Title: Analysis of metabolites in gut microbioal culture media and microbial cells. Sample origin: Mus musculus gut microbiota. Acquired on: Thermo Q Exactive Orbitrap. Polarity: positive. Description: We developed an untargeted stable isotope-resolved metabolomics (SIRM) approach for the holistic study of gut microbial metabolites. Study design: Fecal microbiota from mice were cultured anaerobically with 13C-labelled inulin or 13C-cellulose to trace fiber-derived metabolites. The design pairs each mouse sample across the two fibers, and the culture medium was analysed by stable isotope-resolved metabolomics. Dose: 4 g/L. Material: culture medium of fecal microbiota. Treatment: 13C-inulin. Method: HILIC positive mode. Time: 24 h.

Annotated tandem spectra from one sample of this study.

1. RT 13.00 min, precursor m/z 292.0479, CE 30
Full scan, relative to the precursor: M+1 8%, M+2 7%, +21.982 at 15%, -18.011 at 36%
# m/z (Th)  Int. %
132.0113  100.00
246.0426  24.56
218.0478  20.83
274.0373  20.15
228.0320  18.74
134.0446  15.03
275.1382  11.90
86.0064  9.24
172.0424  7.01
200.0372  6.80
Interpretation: Formula only (level 4): C10H13NO7S, [M+H]+.
Fragment ions: 86.0064 C3H4NS+ | 132.0113 C4H6NO2S+ | 134.0446 C4H8NO4+ | 172.0424 C7H10NO2S+ | 200.0372 C8H10NO3S+ | 218.0478 C8H12NO4S+ | 228.0320 C9H10NO4S+ | 246.0426 C9H12NO5S+ | 274.0373 C10H12NO6S+

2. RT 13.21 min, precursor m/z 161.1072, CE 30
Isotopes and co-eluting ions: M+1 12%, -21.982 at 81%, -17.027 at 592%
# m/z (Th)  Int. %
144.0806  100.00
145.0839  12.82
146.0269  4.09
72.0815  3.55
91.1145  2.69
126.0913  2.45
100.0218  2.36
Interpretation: Likely formula C10H12N2 ([M+H]+, ion C10H13N2+). Class: Indoles and derivatives. (p = 0.99).
Possible structures for C10H12N2 [M+H]+ (probability): Tryptamine, NCCc1c[nH]c2ccccc12, p=45% | none of these, p=55%
Fragment ions: 144.0806 C10H10N+

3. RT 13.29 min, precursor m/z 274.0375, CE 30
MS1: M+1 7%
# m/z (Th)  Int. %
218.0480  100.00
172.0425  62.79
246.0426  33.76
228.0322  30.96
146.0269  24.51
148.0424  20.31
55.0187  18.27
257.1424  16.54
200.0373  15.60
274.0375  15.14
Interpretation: Best ion formula, uncertain: C10H12NO6S+. (p = 0.71).
Fragment ions: 55.0187 C3H3O+ | 146.0269 C5H8NO2S+ | 172.0425 C7H10NO2S+ | 200.0373 C8H10NO3S+ | 218.0480 C8H12NO4S+ | 228.0322 C9H10NO4S+ | 246.0426 C9H12NO5S+ | 274.0375 precursor

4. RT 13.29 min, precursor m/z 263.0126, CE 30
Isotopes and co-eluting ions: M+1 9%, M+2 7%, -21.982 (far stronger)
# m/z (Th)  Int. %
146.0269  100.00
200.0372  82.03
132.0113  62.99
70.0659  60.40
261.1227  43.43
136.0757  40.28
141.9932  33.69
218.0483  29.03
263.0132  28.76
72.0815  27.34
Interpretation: Ion formula C6H12N2NaO4S2+; adduct and structure open. Another ion of the same compound would help confirm this. (p = 0.98).
Fragment ions: 70.0659 C4H8N+ | 72.0815 C4H10N+ | 132.0113 C4H6NO2S+ | 141.9932 C3H5NNaO2S+ | 146.0269 C5H8NO2S+ | 263.0132 precursor

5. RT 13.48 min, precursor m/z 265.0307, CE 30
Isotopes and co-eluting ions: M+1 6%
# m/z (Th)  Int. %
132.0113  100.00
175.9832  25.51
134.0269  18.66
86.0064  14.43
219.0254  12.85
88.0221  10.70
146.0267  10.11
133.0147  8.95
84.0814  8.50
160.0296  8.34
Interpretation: Likely formula C8H12N2O4S2 ([M+H]+, ion C8H13N2O4S2+). (p = 0.92).
Possible structures for C8H12N2O4S2 [M+H]+ (probability): O=C(O)C1CSC(C2NC(C(=O)O)CS2)N1 (in silico), p=10% | none of these, p=90%
Fragment ions: 84.0814 C5H10N+ | 86.0064 C3H4NS+ | 88.0221 C3H6NS+ | 132.0113 C4H6NO2S+ | 134.0269 C4H8NO2S+ | 146.0267 C5H8NO2S+ | 175.9832 C5H6NO2S2+ | 219.0254 C7H11N2O2S2+

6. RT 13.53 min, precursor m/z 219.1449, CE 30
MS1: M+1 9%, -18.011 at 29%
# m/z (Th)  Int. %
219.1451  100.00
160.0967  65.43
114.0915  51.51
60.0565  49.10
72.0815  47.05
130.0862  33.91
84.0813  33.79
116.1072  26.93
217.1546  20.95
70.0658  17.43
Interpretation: Likely formula C8H18N4O3 ([M+H]+, ion C8H19N4O3+). (p = 0.90).
Possible structures for C8H18N4O3 [M+H]+ (probability): NC(N)=NCCCC(NCCO)C(=O)O, p=31% | CC(O)NC(CCCN=C(N)N)C(=O)O (in silico), p=3% | none of these, p=66%
Fragment ions: 70.0658 C4H8N+ | 72.0815 C4H10N+ | 84.0813 C5H10N+ | 114.0915 C6H12NO+ | 116.1072 C6H14NO+ | 130.0862 C6H12NO2+ | 160.0967 C7H14NO3+ | 219.1451 precursor

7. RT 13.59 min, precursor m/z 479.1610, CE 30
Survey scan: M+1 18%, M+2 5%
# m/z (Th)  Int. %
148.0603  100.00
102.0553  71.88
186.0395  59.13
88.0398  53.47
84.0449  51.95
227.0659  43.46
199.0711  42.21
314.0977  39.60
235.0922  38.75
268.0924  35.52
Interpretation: Likely formula C17H26N4O12 ([M+H]+, ion C17H27N4O12+). (p = 1.00).
Possible structures for C17H26N4O12 [M+H]+ (probability): NC(CCC(=O)O)C(=O)NC(CC(=O)O)C(=O)NC(CO)C(=O)NC(CCC(=O)O)C(=O)O (in silico), p=10% | none of these, p=90%
Fragment ions: 84.0449 C4H6NO+ | 88.0398 C3H6NO2+ | 102.0553 C4H8NO2+ | 148.0603 C5H10NO4+ | 186.0395 C7H8NO5+ | 199.0711 C8H11N2O4+ | 227.0659 C9H11N2O5+ | 235.0922 C8H15N2O6+ | 268.0924 C11H14N3O5+ | 314.0977 C12H16N3O7+

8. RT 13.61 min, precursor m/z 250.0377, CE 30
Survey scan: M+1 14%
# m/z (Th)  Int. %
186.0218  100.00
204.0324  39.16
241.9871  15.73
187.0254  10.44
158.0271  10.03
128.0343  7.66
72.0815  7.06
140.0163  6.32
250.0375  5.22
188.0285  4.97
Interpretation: Likely formula C8H11NO6S ([M+H]+, ion C8H12NO6S+). (p = 0.83).
Possible structures for C8H11NO6S [M+H]+ (probability): 2-(2-carboxyethyl)-1,3-thiazolidine-2,4-dicarboxylic acid, O=C(O)CCC1(C(=O)O)NC(C(=O)O)CS1, p=37% | none of these, p=63%
Fragment ions: 72.0815 C4H10N+ | 128.0343 C5H6NO3+ | 140.0163 C6H6NOS+ | 158.0271 C6H8NO2S+ | 186.0218 C7H8NO3S+ | 204.0324 C7H10NO4S+ | 250.0375 precursor
